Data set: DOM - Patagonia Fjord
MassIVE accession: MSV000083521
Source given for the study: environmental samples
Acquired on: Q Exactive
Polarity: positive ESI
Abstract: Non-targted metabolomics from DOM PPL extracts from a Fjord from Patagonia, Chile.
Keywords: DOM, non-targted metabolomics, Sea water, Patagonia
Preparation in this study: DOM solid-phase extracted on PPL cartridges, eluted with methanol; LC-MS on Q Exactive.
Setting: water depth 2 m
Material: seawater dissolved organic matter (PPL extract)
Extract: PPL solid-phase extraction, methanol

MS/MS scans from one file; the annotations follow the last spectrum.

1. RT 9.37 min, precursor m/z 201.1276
81.0701   46 "C6H9+", 95.0856   32, 99.0806   59 "C6H11O+", 119.0856   50 "C9H11+", 123.1168   27, 131.0857   34 "C10H11+", 133.1011   26, 141.1275   762, 142.0778   26, 143.0856   41 "C11H11+", 145.1013   57 "C11H13+", 157.1015   32, 158.1092   45, 159.1170   178 "C12H15+", 169.1225   221, 171.0803   29, 173.0965   27, 173.1327   34 "C13H17+", 183.1168   52 "C14H15+", 186.1040   805 "C13H14O+•", 201.1275   1000 "C14H17O+ precursor"
2. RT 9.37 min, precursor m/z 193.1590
79.0544   94 "C6H7+", 81.0692   343 "C6H9+", 91.0543   170 "C7H7+", 93.0700   318 "C7H9+", 95.0856   489 "C7H11+", 105.0699   295 "C8H9+", 107.0856   287 "C8H11+", 109.0648   104 "C7H9O+", 109.1013   326 "C8H13+", 119.0856   453 "C9H11+", 121.1013   143, 123.0805   139, 133.1012   627, 135.0805   214, 135.1168   177 "C10H15+", 137.0962   92 "C9H13O+", 147.1170   344 "C11H15+", 149.1326   203 "C11H17+", 151.1119   144 "C10H15O+", 175.1126   164, 175.1482   976 "C13H19+", 193.1587   1000 "C13H21O+ precursor"
3. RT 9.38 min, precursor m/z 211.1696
81.0701   493 "C6H9+", 83.0857   354 "C6H11+", 93.0700   289 "C7H9+", 95.0856   1000 "C7H11+", 97.0649   183 "C6H9O+", 97.1012   234 "C7H13+", 99.0442   260 "C5H7O2+", 105.0700   229 "C8H9+", 107.0856   268 "C8H11+", 109.0649   181 "C7H9O+", 109.1013   688 "C8H13+", 119.0857   450, 133.1013   490, 135.1169   189 "C10H15+", 137.0962   244 "C9H13O+", 147.1169   241 "C11H15+", 151.1120   234 "C10H15O+", 151.1483   168 "C11H19+", 153.0911   164 "C9H13O2+", 175.1483   694 "C13H19+", 193.1588   291 "C13H21O+", 211.1696   185 "C13H23O2+ precursor"
4. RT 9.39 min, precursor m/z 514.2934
86.0966   234 "C5H12N+", 104.1070   848 "C5H14NO+", 124.9999   109 "C2H6O4P+", 184.0734   1000 "C5H15NO4P+", 496.2825   65 "C26H43NO6P+", 514.2932   117 "C26H45NO7P+ precursor"
5. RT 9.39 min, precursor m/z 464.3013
93.0700   333 "C7H9+", 95.0856   400 "C7H11+", 106.0500   557 "C3H8NO3+", 107.0856   620 "C8H11+", 109.1013   1000 "C8H13+", 121.1012   726, 133.1012   453, 135.0805   321, 135.1169   918 "C10H15+", 145.1013   418 "C11H13+", 147.1169   446 "C11H15+", 151.1119   744 "C10H15O+", 159.1170   593 "C12H15+", 161.1326   300 "C12H17+", 171.1169   526 "C13H15+", 173.1326   412 "C13H17+", 185.1326   532 "C14H17+", 214.1438   328 "C11H20NO3+", 241.1952   345 "C18H25+", 346.2381   307 "C21H32NO3+", 428.2802   625 "C26H38NO4+", 446.2906   423 "C26H40NO5+"
6. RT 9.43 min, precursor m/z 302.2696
88.0758   344 "C4H10NO+", 95.0856   33 "C7H11+", 107.0856   30 "C8H11+", 109.1012   50 "C8H13+", 113.0598   34 "C6H9O2+", 115.0754   22 "C6H11O2+", 116.0707   38 "C5H10NO2+", 119.0857   21 "C9H11+", 121.1013   21, 125.0961   31 "C8H13O+", 133.1012   20, 134.0811   54 "C5H12NO3+", 147.1168   20 "C11H15+", 149.1326   23 "C11H17+", 151.1117   21 "C10H15O+", 189.1638   38 "C14H21+", 242.2480   318 "C15H32NO+", 249.1851   27, 253.1798   26, 267.1956   59, 284.2589   35 "C17H34NO2+", 302.2691   1000 "C17H36NO3+ precursor"
7. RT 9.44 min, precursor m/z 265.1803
81.0701   99 "C6H9+", 83.0494   1000 "C5H7O+", 95.0856   166 "C7H11+", 105.0700   113 "C8H9+", 107.0857   142 "C8H11+", 109.0649   128 "C7H9O+", 109.1013   118 "C8H13+", 119.0857   149 "C9H11+", 121.1012   127, 123.0805   130, 133.1013   162, 145.1013   129 "C11H13+", 147.1169   106 "C11H15+", 149.0963   116, 159.1171   118 "C12H15+", 167.1068   152 "C10H15O2+", 173.1327   102 "C13H17+", 205.1224   157 "C13H17O2+", 233.1176   108, 247.1334   98, 247.1698   150 "C16H23O2+", 265.1801   694 "C16H25O3+ precursor"
8. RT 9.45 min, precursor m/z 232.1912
81.0701   235 "C6H9+", 83.0858   92 "C6H11+", 95.0492   100 "C6H7O+", 95.0856   158 "C7H11+", 97.1014   52 "C7H13+", 105.0699   72 "C8H9+", 107.0856   100 "C8H11+", 109.0647   80 "C7H9O+", 109.1012   50 "C8H13+", 110.0683   73, 121.1014   50, 132.0804   46, 137.1327   283 "C10H17+", 147.1170   195 "C11H15+", 150.0915   288, 155.1433   41 "C10H19O+", 165.1274   47 "C11H17O+", 174.1006   43, 183.1380   78 "C11H19O2+", 201.1486   1000 "C11H21O3+", 214.1304   42, 215.1642   81 "C12H23O3+"
9. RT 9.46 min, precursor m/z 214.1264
95.0856   40, 102.0009   1000 "C3H4NOS+", 141.0004   59, 158.0273   34, 186.1856   77, 214.1260   475 "C11H20NOS+ precursor"
10. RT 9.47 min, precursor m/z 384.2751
81.0701   110 "C6H9+", 83.0857   166 "C6H11+", 93.0699   94 "C7H9+", 95.0856   253 "C7H11+", 97.0649   317 "C6H9O+", 97.1012   93 "C7H13+", 101.0598   155 "C5H9O2+", 109.1013   183 "C8H13+", 111.0805   371 "C7H11O+", 115.0754   197 "C6H11O2+", 129.0547   197 "C6H9O3+", 133.1012   91, 139.0754   811 "C8H11O2+", 155.0704   96 "C8H11O3+", 157.0861   1000 "C8H13O3+", 175.1482   396 "C13H19+", 193.1588   271 "C13H21O+", 210.1854   199 "C13H24NO+", 211.1693   145 "C13H23O2+", 228.1960   638 "C13H26NO2+", 367.2483   410 "C21H35O5+", 384.2771   167 "C21H38NO5+ precursor"
11. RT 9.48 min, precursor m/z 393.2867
83.0494   35, 93.0700   51 "C7H9+", 95.0492   44 "C6H7O+", 95.0856   47 "C7H11+", 99.0441   60 "C5H7O2+", 107.0854   41 "C8H11+", 109.0649   67 "C7H9O+", 111.0805   32, 119.0855   40, 121.0647   39, 121.1013   35, 123.0805   61, 133.1012   43, 135.0805   51, 145.1012   34, 149.0963   44, 161.0960   35, 165.0911   39, 293.1862   34, 302.1865   60, 351.0570   226, 376.2597   1000 "C21H34N3O3+"
12. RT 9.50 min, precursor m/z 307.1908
81.0701   152 "C6H9+", 85.0649   170 "C5H9O+", 93.0700   185 "C7H9+", 95.0493   177 "C6H7O+", 95.0856   254 "C7H11+", 107.0856   231 "C8H11+", 109.0649   250 "C7H9O+", 111.0806   145 "C7H11O+", 119.0856   181 "C9H11+", 121.1012   153, 123.0805   287, 133.1012   165, 135.0805   196, 137.0962   181 "C9H13O+", 145.1012   215 "C11H13+", 149.0962   180, 159.1170   161 "C12H15+", 163.1118   142 "C11H15O+", 187.1119   145 "C13H15O+", 247.1685   171 "C16H23O2+", 289.1799   350 "C18H25O3+", 307.1888   1000 "C18H27O4+ precursor"
13. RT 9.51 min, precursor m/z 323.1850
97.0649   136 "C6H9O+", 107.0856   111 "C8H11+", 119.0856   101 "C9H11+", 133.1012   112, 135.0804   131, 145.1012   122 "C11H13+", 149.0962   121, 161.0961   169 "C11H13O+", 163.1119   98 "C11H15O+", 179.1068   181 "C11H15O2+", 189.0911   129 "C12H13O2+", 203.1432   105 "C14H19O+", 207.1016   129 "C12H15O3+", 217.1587   104 "C15H21O+", 219.1745   233 "C15H23O+", 235.1693   222 "C15H23O2+", 245.1538   341 "C16H21O2+", 263.1642   1000 "C16H23O3+", 273.1487   102 "C17H21O3+", 277.1800   273 "C17H25O3+", 291.1590   201 "C17H23O4+", 323.1840   344 "C18H27O5+ precursor"
14. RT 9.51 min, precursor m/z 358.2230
93.0700   63 "C7H9+", 97.0649   78 "C6H9O+", 133.1012   48, 145.1013   51 "C11H13+", 161.0962   57 "C11H13O+", 163.1118   49 "C11H15O+", 179.1067   97 "C11H15O2+", 183.1017   71 "C10H15O3+", 189.0911   62 "C12H13O2+", 201.1639   48 "C15H21+", 207.1018   72, 219.1746   203 "C15H23O+", 235.0966   58, 235.1694   109 "C15H23O2+", 245.1538   198 "C16H21O2+", 263.1644   1000 "C16H23O3+", 267.1229   106, 273.1488   91 "C17H21O3+", 277.1800   551 "C17H25O3+", 291.1594   571 "C17H23O4+", 305.1750   169 "C18H25O4+", 323.1856   681 "C18H27O5+"
15. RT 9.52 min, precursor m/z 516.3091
86.0965   213 "C5H12N+", 104.1070   843 "C5H14NO+", 124.9998   86 "C2H6O4P+", 184.0733   1000 "C5H15NO4P+", 498.2980   73 "C26H45NO6P+", 516.3095   145 "C26H47NO7P+ precursor"
16. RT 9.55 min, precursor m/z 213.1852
79.0545   80 "C6H7+", 81.0701   508 "C6H9+", 83.0857   185 "C6H11+", 85.0649   59 "C5H9O+", 93.0700   221 "C7H9+", 95.0856   822 "C7H11+", 97.0649   46 "C6H9O+", 97.1013   99 "C7H13+", 99.0805   75 "C6H11O+", 107.0856   248 "C8H11+", 109.1013   201 "C8H13+", 111.0805   68 "C7H11O+", 113.0962   61 "C7H13O+", 121.1012   322, 123.1168   35 "C9H15+", 125.0963   41 "C8H13O+", 135.1169   259 "C10H15+", 137.1325   100 "C10H17+", 149.1327   49 "C11H17+", 153.0912   40, 177.1639   188 "C13H21+", 213.1850   1000 "C13H25O2+ precursor"
17. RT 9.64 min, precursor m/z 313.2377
81.0701   121 "C6H9+", 83.0857   218 "C6H11+", 85.0649   79 "C5H9O+", 95.0856   306 "C7H11+", 97.1012   82 "C7H13+", 107.0856   172 "C8H11+", 109.1013   1000 "C8H13+", 111.1168   105 "C8H15+", 115.0754   111 "C6H11O2+", 121.1012   151, 123.1168   335 "C9H15+", 125.0961   139 "C8H13O+", 127.1118   117 "C8H15O+", 135.1169   173 "C10H15+", 137.1325   138 "C10H17+", 143.1067   166 "C8H15O2+", 149.1326   230 "C11H17+", 151.1482   194 "C11H19+", 171.1019   96 "C9H15O3+", 191.1795   128 "C14H23+", 231.2109   220 "C17H27+", 249.2214   83 "C17H29O+"
18. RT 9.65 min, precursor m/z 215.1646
79.0545   32, 81.0701   1000 "C6H9+", 85.0650   57 "C5H9O+", 91.0543   32, 93.0700   36, 95.0856   671 "C7H11+", 105.0700   63 "C8H9+", 107.0857   42 "C8H11+", 109.0648   30, 109.1014   47 "C8H13+", 119.0856   35, 123.0804   42, 123.1169   40, 137.1326   841 "C10H17+", 147.1169   162 "C11H15+", 165.1276   182 "C11H17O+", 173.0963   39, 183.1380   57 "C11H19O2+", 201.1486   50 "C11H21O3+"
19. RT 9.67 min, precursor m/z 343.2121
81.0702   39, 83.0858   78 "C6H11+", 85.0650   46 "C5H9O+", 93.0700   58 "C7H9+", 95.0493   42 "C6H7O+", 95.0857   42 "C7H11+", 97.0649   215 "C6H9O+", 101.0599   74 "C5H9O2+", 109.0650   54 "C7H9O+", 109.1014   207 "C8H13+", 111.0806   337 "C7H11O+", 115.0755   99 "C6H11O2+", 119.0856   40 "C9H11+", 121.0650   39, 127.0754   76 "C7H11O2+", 129.0547   105 "C6H9O3+", 137.0961   37, 139.0755   813 "C8H11O2+", 155.1069   101 "C9H15O2+", 157.0862   1000 "C8H13O3+", 173.1175   240 "C9H17O3+", 311.1865   197 "C17H27O5+"
20. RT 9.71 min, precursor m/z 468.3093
86.0966   173 "C5H12N+", 104.1070   837 "C5H14NO+", 124.9999   68 "C2H6O4P+", 184.0734   1000 "C5H15NO4P+", 285.2426   38, 450.2982   83 "C22H45NO6P+", 468.3087   177 "C22H47NO7P+ precursor"
21. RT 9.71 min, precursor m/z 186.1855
83.0858   8 "C6H11+", 85.1013   8 "C6H13+", 88.0758   173 "C4H10NO+", 95.0856   7, 100.0758   8 "C5H10NO+", 102.0914   104 "C5H12NO+", 116.1070   30 "C6H14NO+", 130.1228   8 "C7H16NO+", 186.1853   1000 "C11H24NO+ precursor"
22. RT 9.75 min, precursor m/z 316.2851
85.1014   35 "C6H13+", 88.0758   95 "C4H10NO+", 95.0856   12, 113.0598   15, 116.0707   57 "C5H10NO2+", 123.1168   17 "C9H15+", 134.0812   379 "C5H12NO3+", 207.1382   13, 256.2637   114 "C16H34NO+", 316.2849   1000 "C18H38NO3+ precursor"
23. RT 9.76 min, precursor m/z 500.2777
79.0544   336 "C6H7+", 81.0701   362 "C6H9+", 85.0650   267 "C5H9O+", 91.0543   356 "C7H7+", 93.0699   427 "C7H9+", 95.0857   423 "C7H11+", 97.0649   227 "C6H9O+", 99.0441   236 "C5H7O2+", 105.0699   410 "C8H9+", 107.0855   279 "C8H11+", 109.0648   321 "C7H9O+", 119.0856   385 "C9H11+", 121.1013   271, 123.0806   281, 125.0963   222 "C8H13O+", 131.0856   367 "C10H11+", 133.1011   295, 145.1013   296 "C11H13+", 159.1171   236 "C12H15+", 183.1016   334 "C10H15O3+", 359.2585   1000 "C23H35O3+", 500.2754   566 "C25H43NO7P+ precursor"
24. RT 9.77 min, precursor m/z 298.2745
81.0701   152 "C6H9+", 83.0494   113 "C5H7O+", 83.0857   86 "C6H11+", 93.0700   107 "C7H9+", 95.0856   212 "C7H11+", 107.0857   103 "C8H11+", 109.1014   128 "C8H13+", 119.0857   90 "C9H11+", 121.1013   123, 139.0753   88 "C8H11O2+", 147.0806   83, 151.1119   410 "C10H15O+", 161.0963   85, 179.1071   93, 189.0912   114, 207.1017   203, 235.1694   199, 238.1887   86, 250.2534   101 "C17H32N+", 263.1646   95, 280.2638   1000 "C18H34NO+", 281.1743   213
25. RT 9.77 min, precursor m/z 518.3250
85.0650   34, 86.0966   204 "C5H12N+", 93.0699   33, 95.0492   34, 95.0856   38, 99.0441   41 "C5H7O2+", 104.1071   762 "C5H14NO+", 107.0856   32, 109.0650   46 "C7H9O+", 117.0547   31, 119.0856   31, 123.0804   31, 125.0000   83 "C2H6O4P+", 165.0910   33, 183.1022   33, 184.0735   1000 "C5H15NO4P+", 500.3140   77 "C26H47NO6P+", 518.3292   162 "C26H49NO7P+ precursor"

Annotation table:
1 (201.1276): The ion is C14H17O+.
2 (193.1590): The ion is C13H21O+. May be an in-source fragment. Possibly an in-source product of 3.
3 (211.1696): The ion is C13H23O2+.
4 (514.2934): [M+H]+ of LPC 18:5, C26H44NO7P (rule-based lipid annotation).
5 (464.3013): The ion is C26H42NO6+.
6 (302.2696): The ion is C17H36NO3+.
7 (265.1803): The ion is C16H25O3+.
8 (232.1912): Ion C12H26NO3+, likely [M+NH4]+ of C12H22O3; structure open.
Structure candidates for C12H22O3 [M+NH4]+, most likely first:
- Methyl 10-oxoundecanoate, COC(=O)CCCCCCCCC(C)=O, p=12%
- other, p=88%
9 (214.1264): [M+H]+ of C11H19NOS: Octhilinone, CCCCCCCCn1sccc1=O.
Structure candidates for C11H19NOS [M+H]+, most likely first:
- Octhilinone, CCCCCCCCn1sccc1=O, p=91%
- other, p=9%
10 (384.2751): The ion is C21H38NO5+.
11 (393.2867): Ion formula probably C21H37N4O3+.
12 (307.1908): The ion is C18H27O4+.
13 (323.1850): The ion is C18H27O5+.
14 (358.2230): Ion C18H32NO6+, likely [M+NH4]+ of C18H28O6; structure open.
15 (516.3091): LPC 18:4, C26H46NO7P, [M+H]+; lysophosphatidylcholine by its class-specific fragments.
16 (213.1852): Ion C13H25O2+, likely [M+H]+ of C13H24O2; structure open.
17 (313.2377): The ion is C18H33O4+.
18 (215.1646): Ion C12H23O3+, likely [M+H]+ of C12H22O3; structure open.
19 (343.2121): The ion is C18H31O6+.
20 (468.3093): lysophosphatidylcholine; LPC 14:0; C22H46NO7P; [M+H]+.
21 (186.1855): Ion C11H24NO+, likely [M+H]+ of C11H23NO; structure open.
Structure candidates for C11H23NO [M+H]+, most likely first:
- undecanamide, CCCCCCCCCCC(N)=O, p=49%
- other, p=51%
22 (316.2851): The ion is C18H38NO3+.
23 (500.2777): Fragments are those of a lysophosphatidylethanolamine. Mass fits LPE 20:5, C25H42NO7P, as [M+H]+.
24 (298.2745): The ion is C18H36NO2+.
Structure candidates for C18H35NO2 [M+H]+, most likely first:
- Lepadin D, CCCC(O)CCCCC1CCCC2NC(C)C(O)CC12, p=5%
- Cassine, CC(=O)CCCCCCCCCCC1CCC(O)C(C)N1, p=4%
- other, p=91%
25 (518.3250): Lipid: LPC 18:3 (C26H48NO7P, [M+H]+).
